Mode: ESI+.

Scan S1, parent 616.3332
85.0283 (7, C4H5O2+), 127.0385 (22, C6H7O3+), 145.0490 (6, C6H9O4+), 231.0493 (15, C9H11O7+), 255.2109 (20), 257.9388 (5), 273.2217 (9), 315.2312 (5, C21H31O2+), 333.2422 (100, C21H33O3+)
What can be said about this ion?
C30H50NO12+; most likely C30H46O12 as [M+NH4]+. No structure assigned. Class: Prenol lipids. Observed at 12.7 min.

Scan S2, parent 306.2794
81.0696 (8, C6H9+), 169.0276 (5), 187.1075 (5), 219.1739 (13, C15H23O+ loss of C5H13N), 306.2790 (100, precursor)
What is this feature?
Composition C20H36NO+; not identified further. Observed at 12.7 min.

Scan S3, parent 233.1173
121.0278 (79, C7H5O2+ loss of C7H12O), 149.0592 (100, C9H9O2+ loss of C5H8O), 149.9779 (5), 205.1221 (11, C13H17O2+ loss of CO)
Best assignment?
Composition C14H17O3+; not identified further. Class: Organooxygen compounds. Observed at 12.9 min.

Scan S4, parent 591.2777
83.1001 (5), 153.0181 (10, C7H5O4+), 227.0527 (22, C8H12NaO6+), 245.0636 (6), 271.0421 (100, C9H12NaO8+), 289.0523 (22, C9H14NaO9+), 343.2259 (7, C22H31O3+), 505.2785 (12, C28H41O8+ loss of CH3NaO3), 547.2889 (26), 591.2761 (49, precursor)
Annotation?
C29H44NaO11+; most likely C29H44O11 as [M+Na]+. No structure assigned. Observed at 12.9 min.

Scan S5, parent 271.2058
171.1169 (100, C13H15+ loss of C6H12O), 173.0402 (33), 201.0230 (41), 227.1786 (76, C17H23+ loss of C2H4O)
Identity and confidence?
Composition C19H27O+; not identified further. Observed at 13.1 min.

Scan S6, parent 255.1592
81.0695 (6, C6H9+ loss of C8H14O4), 83.0852 (8, C6H11+ loss of C8H12O4), 95.0851 (27, C7H11+ loss of C7H12O4), 107.0851 (20, C8H11+ loss of C6H12O4), 109.0640 (5, C7H9O+ loss of C7H14O3), 109.1006 (100, C8H13+ loss of C6H10O4), 111.0799 (30, C7H11O+ loss of C7H12O3), 119.0852 (9, C9H11+ loss of C5H12O4), 121.1009 (10, C9H13+ loss of C5H10O4), 123.0797 (6, C8H11O+ loss of C6H12O3), 123.1162 (16, C9H15+ loss of C5H8O4), 125.0957 (30, C8H13O+ loss of C6H10O3), 133.1010 (5, C10H13+ loss of C4H10O4), 135.0798 (23, C9H11O+ loss of C5H12O3), 135.1162 (9, C10H15+ loss of C4H8O4), 137.0957 (40, C9H13O+ loss of C5H10O3), 139.0749 (62, C8H11O2+ loss of C6H12O2), 149.1320 (76, C11H17+ loss of C3H6O4), 151.1118 (4), 151.1476 (63, C11H19+ loss of C3H4O4), 153.0904 (13, C9H13O2+ loss of C5H10O2), 167.1424 (62, C11H19O+ loss of C3H4O3), 173.1318 (7, C13H17+ loss of CH6O4), 175.1476 (9, C13H19+ loss of CH4O4), 177.1268 (8, C12H17O+ loss of C2H6O3), 191.1426 (13, C13H19O+ loss of CH2O2 + H2O), 195.1375 (69, C12H19O2+ loss of C2H4O2), 239.9111 (4)
What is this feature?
Composition C14H23O4+; not identified further. Observed at 13.4 min.

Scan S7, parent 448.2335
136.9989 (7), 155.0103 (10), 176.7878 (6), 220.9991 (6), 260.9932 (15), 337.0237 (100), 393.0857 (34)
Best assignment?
Not annotated. Observed at 13.6 min.

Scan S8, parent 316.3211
88.0752 (29), 106.0858 (68), 142.9677 (3), 183.0541 (4), 218.1903 (7), 244.1774 (3), 272.2391 (3), 298.3098 (5, C19H40NO+ loss of H2O), 316.3211 (100, precursor)
Identity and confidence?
Composition C19H42NO2+; not identified further. Observed at 13.7 min.

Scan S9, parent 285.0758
175.0156 (3), 229.0614 (2), 233.8991 (2), 242.0573 (16, C14H10O4+•), 270.0523 (24, C15H10O5+•), 285.0757 (100, precursor)
What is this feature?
Composition C16H13O5+; not identified further. Possibly formed in the source. Observed at 13.9 min.

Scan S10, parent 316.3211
88.0750 (6, C4H10NO+), 106.0860 (11, C4H12NO2+), 134.0344 (5), 218.1888 (6), 278.8846 (6), 279.9443 (5), 298.3101 (26, C19H40NO+ loss of H2O), 316.3211 (100, precursor)
What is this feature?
Composition C19H42NO2+; not identified further. Observed at 13.9 min.
Candidates for C19H38O2 [M+NH4]+, with the chance of each: 0.30 FA 19:0, CCCCCCCCCCCCCCCCCCC(=O)O; 0.05 Methyl stearate, CCCCCCCCCCCCCCCCCC(=O)OC; 0.65 not listed

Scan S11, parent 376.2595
209.1280 (14, C11H17N2O2+ loss of C10H17NO), 210.1120 (3, C11H16NO3+ loss of C10H18N2), 218.1287 (5, C12H16N3O+ loss of C9H18O2), 219.1124 (2), 275.1755 (8), 292.2015 (24, C16H26N3O2+ loss of C5H8O), 293.1856 (22, C16H25N2O3+ loss of C5H9N), 302.1859 (51, C17H24N3O2+ loss of C4H10O), 358.2489 (4), 376.2588 (100, precursor)
What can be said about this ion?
Composition C21H34N3O3+; not identified further. Observed at 14.2 min.

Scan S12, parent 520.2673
81.0692 (15, C6H9+), 88.0386 (3), 93.0693 (9, C7H9+), 95.0849 (15, C7H11+), 107.0847 (7, C8H11+), 109.1005 (12, C8H13+), 119.0852 (4, C9H11+), 121.1007 (8, C9H13+), 123.1166 (5, C9H15+), 135.1162 (7, C10H15+), 147.1168 (4, C11H15+), 149.1321 (6, C11H17+), 161.1318 (3), 184.0720 (6, C5H15NO4P+), 261.2215 (4), 335.2577 (100, C21H35O3+ loss of C3H8NO6P)
Best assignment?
Composition C24H43NO9P+; not identified further. Class: Glycerophospholipids. Observed at 14.4 min.

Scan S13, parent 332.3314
119.0850 (100, C9H11+), 212.2370 (14, C14H30N+ loss of C9H12), 236.7672 (4), 332.3318 (5, precursor)
What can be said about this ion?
Composition C23H42N+; not identified further. Observed at 14.4 min.

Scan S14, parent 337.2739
81.0694 (90, C6H9+), 83.0487 (4), 83.0851 (25, C6H11+), 85.0644 (3), 91.0538 (14, C7H7+), 93.0694 (26, C7H9+), 95.0851 (100, C7H11+), 97.0642 (7, C6H9O+), 97.1007 (15, C7H13+), 105.0694 (12, C8H9+), 107.0850 (19, C8H11+), 109.1006 (57, C8H13+), 111.0800 (5, C7H11O+), 111.1166 (4, C8H15+), 119.0850 (15, C9H11+), 121.1007 (19, C9H13+), 123.1163 (22, C9H15+), 133.1007 (18, C10H13+), 135.1165 (10, C10H15+), 137.1320 (6, C10H17+), 147.1165 (11, C11H15+ loss of C10H22O3), 149.1322 (6, C11H17+ loss of C10H20O3), 161.1323 (9, C12H17+ loss of C9H20O3), 163.1479 (5, C12H19+ loss of C9H18O3), 175.1478 (7, C13H19+ loss of C8H18O3), 189.1632 (4), 245.2264 (3), 263.2374 (5), 337.2742 (7, precursor)
What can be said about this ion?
Composition C21H37O3+; not identified further. Observed at 14.5 min.

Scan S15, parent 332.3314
91.0537 (74, C7H7+), 240.2400 (5), 240.2683 (100, C16H34N+ loss of C7H8), 332.3313 (52, precursor)
Best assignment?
Benzyl-dimethyl-tetradecylammonium, CCCCCCCCCCCCCC[N+](C)(C)Cc1ccccc1 or a close isomer (C23H42N, [M]+). Observed at 14.7 min.
Candidates for C23H42N [M]+, with the chance of each: 0.97 Benzyl-dimethyl-tetradecylammonium, CCCCCCCCCCCCCC[N+](C)(C)Cc1ccccc1; 0.03 not listed

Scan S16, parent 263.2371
81.0694 (87, C6H9+ loss of C12H22O), 83.0850 (12, C6H11+ loss of C12H20O), 91.0538 (22, C7H7+ loss of C11H24O), 93.0694 (31, C7H9+ loss of C11H22O), 95.0850 (100, C7H11+ loss of C11H20O), 97.0647 (9, C6H9O+ loss of C12H22), 105.0695 (15, C8H9+ loss of C10H22O), 107.0850 (19, C8H11+ loss of C10H20O), 107.8701 (5), 109.1006 (55, C8H13+ loss of C10H18O), 111.0803 (9, C7H11O+ loss of C11H20), 119.0851 (15, C9H11+ loss of C9H20O), 121.1006 (21, C9H13+ loss of C9H18O), 123.0794 (6, C8H11O+ loss of C10H20), 123.1163 (15, C9H15+ loss of C9H16O), 133.1007 (23, C10H13+ loss of C8H18O), 135.1162 (16, C10H15+ loss of C8H16O), 137.0956 (6, C9H13O+ loss of C9H18), 147.1165 (17, C11H15+ loss of C7H16O), 149.1315 (11, C11H17+ loss of C7H14O), 161.1319 (20, C12H17+ loss of C6H14O), 163.1473 (7, C12H19+ loss of C6H12O), 164.8673 (4), 175.1474 (8, C13H19+ loss of C5H12O), 189.1643 (7), 263.2339 (6, precursor)
Best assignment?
Composition C18H31O+; not identified further. Observed at 14.8 min.

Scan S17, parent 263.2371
81.0694 (81, C6H9+ loss of C12H22O), 83.0851 (14, C6H11+ loss of C12H20O), 91.0537 (19, C7H7+ loss of C11H24O), 93.0694 (35, C7H9+ loss of C11H22O), 95.0850 (100, C7H11+ loss of C11H20O), 97.1004 (7, C7H13+ loss of C11H18O), 105.0695 (16, C8H9+ loss of C10H22O), 107.0849 (20, C8H11+ loss of C10H20O), 109.0642 (8, C7H9O+ loss of C11H22), 109.1006 (51, C8H13+ loss of C10H18O), 119.0850 (16, C9H11+ loss of C9H20O), 121.1009 (21, C9H13+ loss of C9H18O), 123.0792 (7, C8H11O+ loss of C10H20), 123.1161 (15, C9H15+ loss of C9H16O), 131.8832 (7), 133.1007 (26, C10H13+ loss of C8H18O), 135.1161 (11, C10H15+ loss of C8H16O), 147.1167 (14, C11H15+ loss of C7H16O), 149.1323 (14, C11H17+ loss of C7H14O), 161.1320 (15, C12H17+ loss of C6H14O), 163.1479 (7, C12H19+ loss of C6H12O), 245.2245 (7)
What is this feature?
Composition C18H31O+; not identified further. Class: Fatty Acyls. Observed at 14.8 min.

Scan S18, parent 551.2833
199.0212 (7, C6H8NaO6+), 375.2509 (43, C23H35O4+ loss of C4H9NaO6), 417.2620 (15, C25H37O5+ loss of C2H7NaO5), 551.2824 (100, precursor)
Which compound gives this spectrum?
C27H44NaO10+; most likely C27H44O10 as [M+Na]+. No structure assigned. Observed at 15.0 min.

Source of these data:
Species: Sorghum bicolor
MS platform: Orbitrap Fusion
Study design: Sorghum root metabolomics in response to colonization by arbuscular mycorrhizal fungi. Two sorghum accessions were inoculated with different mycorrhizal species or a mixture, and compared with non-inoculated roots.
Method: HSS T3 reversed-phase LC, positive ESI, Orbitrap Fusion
Material: root
Strain: accession PI29
Dataset: Sorghum Root Metabolomics
Tags: Sorghum, root, plant
